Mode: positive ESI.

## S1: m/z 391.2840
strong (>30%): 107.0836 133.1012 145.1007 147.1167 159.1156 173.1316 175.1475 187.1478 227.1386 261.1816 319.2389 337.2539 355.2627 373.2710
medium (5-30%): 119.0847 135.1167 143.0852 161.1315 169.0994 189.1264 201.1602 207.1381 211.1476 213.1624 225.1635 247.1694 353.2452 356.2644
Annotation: Fragments: 355.2627 C24H35O2+, 173.1316 C13H17+, 159.1156 C12H15+. Ion formula C24H39O4+; adduct and structure open. It comes off at 5.6 min.

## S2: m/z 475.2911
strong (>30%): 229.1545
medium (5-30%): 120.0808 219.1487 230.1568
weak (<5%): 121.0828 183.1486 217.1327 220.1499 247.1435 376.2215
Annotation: Assigned ions: 229.1545 C11H21N2O3+, 219.1487 C13H19N2O+, 120.0808 C8H10N+. Likely formula C25H38N4O5 ([M+H]+, ion C25H39N4O5+). It comes off at 4.6 min.
Ranked candidates for C25H38N4O5 [M+H]+: CCC(C)C(NC(=O)C1CCCN1C(=O)C(Cc1ccccc1)NC(=O)C(N)C(C)C)C(=O)O (in silico) 0.12; CC(C)CC(NC(=O)C1CCCN1C(=O)C(Cc1ccccc1)NC(=O)C(N)C(C)C)C(=O)O (in silico) 0.05; other 0.83

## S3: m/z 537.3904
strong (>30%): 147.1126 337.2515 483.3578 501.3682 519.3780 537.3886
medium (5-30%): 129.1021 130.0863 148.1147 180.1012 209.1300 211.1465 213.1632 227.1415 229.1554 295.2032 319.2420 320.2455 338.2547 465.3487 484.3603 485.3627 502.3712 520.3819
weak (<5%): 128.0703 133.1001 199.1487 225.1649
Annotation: Neutral formula C30H52N2O6 ([M+H]+); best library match Lys-CA, SMILES CC(CCC(=O)NC(CCCCN)C(=O)O)C1CCC2C3C(O)CC4CC(O)CCC4(C)C3CC(O)C12C. No standard was run, so an isomer is possible. It comes off at 4.8 min.

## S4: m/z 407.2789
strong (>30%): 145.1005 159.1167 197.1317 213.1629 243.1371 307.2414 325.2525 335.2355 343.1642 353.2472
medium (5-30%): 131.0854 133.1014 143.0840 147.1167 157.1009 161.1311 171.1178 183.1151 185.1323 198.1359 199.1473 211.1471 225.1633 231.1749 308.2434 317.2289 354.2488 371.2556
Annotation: Fragment formulas: 353.2472 C24H33O2+, 307.2414 C23H31+. Neutral formula C24H38O5 ([M+H]+); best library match 3-alpha-7-beta-12-keto, SMILES CC(CCC(=O)O)C1CCC2C3C(O)CC4CC(O)CCC4(C)C3CC(=O)C12C. It comes off at 5.8 min.

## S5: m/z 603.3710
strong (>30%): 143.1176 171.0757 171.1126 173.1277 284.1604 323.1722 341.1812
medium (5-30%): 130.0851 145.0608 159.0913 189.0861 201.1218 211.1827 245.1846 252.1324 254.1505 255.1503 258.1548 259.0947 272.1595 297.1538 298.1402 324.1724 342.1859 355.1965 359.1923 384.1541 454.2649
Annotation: Assigned ions: 284.1604 C13H22N3O4+, 171.1126 C8H15N2O2+, 143.1176 C7H15N2O+. Likely formula C27H50N6O9 ([M+H]+, ion C27H51N6O9+). It comes off at 4.2 min.

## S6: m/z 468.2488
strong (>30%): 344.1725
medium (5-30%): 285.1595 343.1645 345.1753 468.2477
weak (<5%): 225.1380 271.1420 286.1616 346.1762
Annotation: Ion formula C26H34N3O5+; adduct and structure open. Possibly formed in the source. It comes off at 5.0 min.

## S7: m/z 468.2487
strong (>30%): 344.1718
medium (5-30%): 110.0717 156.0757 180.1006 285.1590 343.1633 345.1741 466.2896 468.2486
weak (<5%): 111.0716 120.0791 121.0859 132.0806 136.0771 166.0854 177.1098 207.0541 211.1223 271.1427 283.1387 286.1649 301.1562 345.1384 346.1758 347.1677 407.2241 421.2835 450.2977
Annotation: No annotation. It comes off at 4.9 min.

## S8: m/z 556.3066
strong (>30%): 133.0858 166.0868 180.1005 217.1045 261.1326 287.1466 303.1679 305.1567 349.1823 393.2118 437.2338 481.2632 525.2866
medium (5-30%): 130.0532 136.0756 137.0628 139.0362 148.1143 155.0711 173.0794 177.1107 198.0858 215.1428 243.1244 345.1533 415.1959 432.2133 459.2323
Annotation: No annotation. It comes off at 4.6 min.

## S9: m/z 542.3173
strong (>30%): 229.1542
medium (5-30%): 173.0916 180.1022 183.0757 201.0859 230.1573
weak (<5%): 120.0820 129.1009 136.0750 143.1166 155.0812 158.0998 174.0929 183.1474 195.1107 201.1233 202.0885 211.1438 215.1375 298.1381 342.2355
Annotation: Likely formula C25H43N5O8 ([M+H]+, ion C25H44N5O8+). It comes off at 4.1 min.

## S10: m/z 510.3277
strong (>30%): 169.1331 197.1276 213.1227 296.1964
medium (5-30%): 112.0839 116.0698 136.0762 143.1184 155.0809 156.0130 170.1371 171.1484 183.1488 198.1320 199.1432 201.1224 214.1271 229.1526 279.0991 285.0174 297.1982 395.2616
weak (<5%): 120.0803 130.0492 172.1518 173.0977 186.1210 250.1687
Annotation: Likely formula C25H43N5O6 ([M+H]+, ion C25H44N5O6+). It comes off at 3.6 min.
Ranked candidates for C25H43N5O6 [M+H]+: CC(C)C(N)C(=O)NC(C(=O)NC(C(=O)N1CCCC1C(=O)N1CCCC1C(=O)O)C(C)C)C(C)C 0.49; CC(C)C(N)C(=O)NC(C(=O)N1CCCC1C(=O)NC(C(=O)N1CCCC1C(=O)O)C(C)C)C(C)C 0.03; other 0.48

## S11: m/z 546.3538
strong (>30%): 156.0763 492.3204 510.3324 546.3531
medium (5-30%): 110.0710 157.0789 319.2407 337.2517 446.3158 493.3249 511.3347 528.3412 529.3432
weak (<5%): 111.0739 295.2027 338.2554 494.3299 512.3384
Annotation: Fragment formulas: 510.3324 C30H44N3O4+, 492.3204 C30H42N3O3+, 156.0763 C6H10N3O2+. His-CA, C30H47N3O6, [M+H]+, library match (level 2). SMILES CC(CCC(=O)NC(Cc1c[nH]cn1)C(=O)O)C1CCC2C3C(O)CC4CC(O)CCC4(C)C3CC(O)C12C. It comes off at 5.6 min.

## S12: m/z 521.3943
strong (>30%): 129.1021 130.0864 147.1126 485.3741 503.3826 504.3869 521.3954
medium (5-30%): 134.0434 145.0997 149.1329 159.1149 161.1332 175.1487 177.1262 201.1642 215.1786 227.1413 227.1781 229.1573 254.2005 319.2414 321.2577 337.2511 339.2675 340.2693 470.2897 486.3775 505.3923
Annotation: Lys-DCA, CC(CCC(=O)NC(CCCCN)C(=O)O)C1CCC2C3CCC4CC(O)CCC4(C)C3CC(O)C12C or a close isomer (C30H52N2O5, [M+H]+). It comes off at 6.3 min.
Ranked candidates for C30H52N2O5 [M+H]+: Lys-DCA, CC(CCC(=O)NC(CCCCN)C(=O)O)C1CCC2C3CCC4CC(O)CCC4(C)C3CC(O)C12C 0.14; CC(CCC(=O)NCCCCC(N)C(=O)O)C1CCC2C3CCC4CC(O)CCC4(C)C3CC(O)C12C 0.03; other 0.83

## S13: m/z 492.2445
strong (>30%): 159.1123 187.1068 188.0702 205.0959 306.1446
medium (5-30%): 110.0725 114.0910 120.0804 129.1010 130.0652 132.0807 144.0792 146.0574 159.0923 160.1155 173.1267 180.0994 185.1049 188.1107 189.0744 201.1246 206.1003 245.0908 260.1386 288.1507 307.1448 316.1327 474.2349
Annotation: Likely formula C23H33N5O7 ([M+H]+, ion C23H34N5O7+). It comes off at 3.6 min.
Ranked candidates for C23H33N5O7 [M+H]+: CC(C)C(NC(=O)C(N)CO)C(=O)NC(C(=O)NC(Cc1c[nH]c2ccccc12)C(=O)O)C(C)O (in silico) 0.18; other 0.82

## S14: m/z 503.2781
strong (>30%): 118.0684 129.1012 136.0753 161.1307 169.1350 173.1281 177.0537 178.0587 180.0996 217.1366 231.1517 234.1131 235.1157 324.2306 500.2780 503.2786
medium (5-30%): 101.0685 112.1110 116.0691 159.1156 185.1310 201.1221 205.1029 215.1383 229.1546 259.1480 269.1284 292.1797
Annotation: Unknown. It comes off at 4.1 min.

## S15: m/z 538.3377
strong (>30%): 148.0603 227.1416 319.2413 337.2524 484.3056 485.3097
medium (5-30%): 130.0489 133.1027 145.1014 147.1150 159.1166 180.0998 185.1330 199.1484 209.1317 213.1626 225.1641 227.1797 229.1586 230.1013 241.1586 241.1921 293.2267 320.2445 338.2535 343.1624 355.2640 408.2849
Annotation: Fragment formulas: 484.3056 C29H42NO5+, 227.1416 C16H19O+, 148.0603 C5H10NO4+. Neutral formula C29H47NO8 ([M+H]+); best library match Glu-CA, SMILES C(CC(NC(=O)CCC(C)C1CCC2C3C(O)CC4CC(O)CCC4(C)C3CC(O)C12C)C(=O)O)C(=O)O. A positional isomer or stereoisomer could give the same spectrum. It comes off at 5.4 min.

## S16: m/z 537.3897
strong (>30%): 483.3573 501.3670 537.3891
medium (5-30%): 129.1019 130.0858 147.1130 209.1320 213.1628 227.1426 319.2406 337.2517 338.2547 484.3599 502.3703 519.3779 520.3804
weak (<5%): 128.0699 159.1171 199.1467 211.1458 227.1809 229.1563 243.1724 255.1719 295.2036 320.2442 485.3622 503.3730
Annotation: Main product ions: 501.3670 C30H49N2O4+, 483.3573 C30H47N2O3+. Lys-CA, C30H52N2O6, [M+H]+, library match (level 2). SMILES CC(CCC(=O)NC(CCCCN)C(=O)O)C1CCC2C3C(O)CC4CC(O)CCC4(C)C3CC(O)C12C. It comes off at 5.7 min.

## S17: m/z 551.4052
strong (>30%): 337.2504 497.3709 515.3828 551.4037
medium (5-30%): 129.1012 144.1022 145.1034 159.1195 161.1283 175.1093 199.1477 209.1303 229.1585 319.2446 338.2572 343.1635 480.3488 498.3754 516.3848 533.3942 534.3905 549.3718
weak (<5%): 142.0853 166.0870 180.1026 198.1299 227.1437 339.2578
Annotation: Likely formula C31H54N2O6 ([M+H]+, ion C31H55N2O6+). It comes off at 6.0 min.

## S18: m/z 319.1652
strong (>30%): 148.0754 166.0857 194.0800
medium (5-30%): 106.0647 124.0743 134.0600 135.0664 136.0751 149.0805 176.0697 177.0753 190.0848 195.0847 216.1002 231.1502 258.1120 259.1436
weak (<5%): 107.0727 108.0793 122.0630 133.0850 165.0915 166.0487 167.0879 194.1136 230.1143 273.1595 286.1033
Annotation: Fragments: 194.0800 C10H12NO3+, 166.0857 C9H12NO2+, 148.0754 C9H10NO+, 134.0600 C8H8NO+. Likely formula C17H22N2O4 ([M+H]+, ion C17H23N2O4+). It comes off at 4.8 min.

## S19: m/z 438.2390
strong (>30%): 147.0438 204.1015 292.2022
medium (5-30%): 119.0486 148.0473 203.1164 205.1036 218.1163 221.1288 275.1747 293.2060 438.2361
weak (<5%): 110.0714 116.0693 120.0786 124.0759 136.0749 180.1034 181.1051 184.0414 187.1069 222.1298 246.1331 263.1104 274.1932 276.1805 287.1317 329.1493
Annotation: Losses: C9H6O2 (a coumaroyl unit) to 292.2022. Diagnostic: 147.0438 coumaroyl acylium. [M+H]+ of C25H31N3O4. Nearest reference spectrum Dicoumaroyl Spermidine, O=C(C=Cc1ccc(O)cc1)NCCCCNCCCNC(=O)C=Cc1ccc(O)cc1; the fit is partial, so an isomer is as likely. It comes off at 4.1 min.

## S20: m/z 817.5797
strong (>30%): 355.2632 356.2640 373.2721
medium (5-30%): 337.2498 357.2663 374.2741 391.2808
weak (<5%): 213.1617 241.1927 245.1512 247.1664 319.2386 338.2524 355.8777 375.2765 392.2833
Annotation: Ion formula C48H81O10+; adduct and structure open. Class: Steroids and steroid derivatives. It comes off at 6.0 min.

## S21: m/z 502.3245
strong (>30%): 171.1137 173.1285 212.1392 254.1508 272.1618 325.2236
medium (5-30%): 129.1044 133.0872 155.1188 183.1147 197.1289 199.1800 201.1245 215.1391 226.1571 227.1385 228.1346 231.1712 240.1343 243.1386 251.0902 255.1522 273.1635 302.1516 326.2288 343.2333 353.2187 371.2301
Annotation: Fragment formulas: 325.2236 C16H29N4O3+, 212.1392 C10H18N3O2+, 173.1285 C8H17N2O2+. Likely formula C23H43N5O7 ([M+H]+, ion C23H44N5O7+). It comes off at 3.8 min.

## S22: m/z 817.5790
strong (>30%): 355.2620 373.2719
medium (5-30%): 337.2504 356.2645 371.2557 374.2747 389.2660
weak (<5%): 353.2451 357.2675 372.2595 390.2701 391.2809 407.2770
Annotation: Ion formula probably C48H81O10+. It comes off at 6.1 min.
Ranked candidates for C24H40O5 [2M+H]+: cholic acid, CC(CCC(=O)O)C1CCC2C3C(O)CC4CC(O)CCC4(C)C3CC(O)C12C 0.30; other 0.70

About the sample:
Listed for the study as a whole: Homo sapiens, Rattus norvegicus
Instrument: maXis
Preparation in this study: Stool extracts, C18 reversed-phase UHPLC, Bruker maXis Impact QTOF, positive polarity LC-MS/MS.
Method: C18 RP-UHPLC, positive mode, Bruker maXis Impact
Material: stool
Title: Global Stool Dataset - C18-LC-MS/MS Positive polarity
